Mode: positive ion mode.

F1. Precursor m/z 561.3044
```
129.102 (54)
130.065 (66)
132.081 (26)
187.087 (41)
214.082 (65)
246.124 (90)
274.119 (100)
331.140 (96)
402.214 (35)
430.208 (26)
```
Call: Ion C27H41N6O7+, likely [M+H]+ of C27H40N6O7; structure open. Likely class: Polypeptides. Retention 304 s.
Structure candidates for C27H40N6O7 [M+H]+, most likely first: CCC(C)C(NC(=O)C(NC(=O)CNC(=O)C(Cc1c[nH]c2ccccc12)NC(=O)C(N)CO)C(C)C)C(=O)O (in silico): 0.12 | CC(C)CC(NC(=O)C(NC(=O)CNC(=O)C(Cc1c[nH]c2ccccc12)NC(=O)C(N)CO)C(C)C)C(=O)O (in silico): 0.08 | none of these: 0.80
Peak formulas, by exact mass: 129.102 C6H13N2O+ | 130.065 C9H8N+ | 132.081 C9H10N+ | 187.087 C11H11N2O+ | 214.082 C8H12N3O4+ | 246.124 C13H16N3O2+ | 274.119 C14H16N3O3+ | 331.140 C16H19N4O4+ | 402.214 C20H28N5O4+ (C7H13NO3 lost) | 430.208 C21H28N5O5+ (C6H13NO2 lost)

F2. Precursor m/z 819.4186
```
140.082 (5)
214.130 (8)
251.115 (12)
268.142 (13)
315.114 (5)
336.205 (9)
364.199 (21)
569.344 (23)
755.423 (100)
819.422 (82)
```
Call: No annotation. Retention 306 s.

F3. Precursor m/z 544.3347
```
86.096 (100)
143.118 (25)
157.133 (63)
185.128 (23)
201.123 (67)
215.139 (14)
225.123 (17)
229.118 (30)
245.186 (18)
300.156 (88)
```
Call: Ion C25H46N5O8+, likely [M+H]+ of C25H45N5O8; structure open. Retention 306 s.
Peak formulas, by exact mass: 86.096 C5H12N+ | 143.118 C7H15N2O+ | 157.133 C8H17N2O+ | 185.128 C9H17N2O2+ | 201.123 C9H17N2O3+ | 215.139 C10H19N2O3+ | 225.123 C11H17N2O3+ | 229.118 C10H17N2O4+ | 245.186 C12H25N2O3+ | 300.156 C13H22N3O5+

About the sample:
Organism or sample type: Burkholderia
Mass spectrometer: Orbitrap ID-X
Study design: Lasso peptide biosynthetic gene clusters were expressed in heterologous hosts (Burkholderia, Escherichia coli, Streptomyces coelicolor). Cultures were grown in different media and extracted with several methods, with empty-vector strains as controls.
Method: Orbitrap ID-X LC-MS/MS
Extract: XAD resin
Genotype: empty vector control
Study: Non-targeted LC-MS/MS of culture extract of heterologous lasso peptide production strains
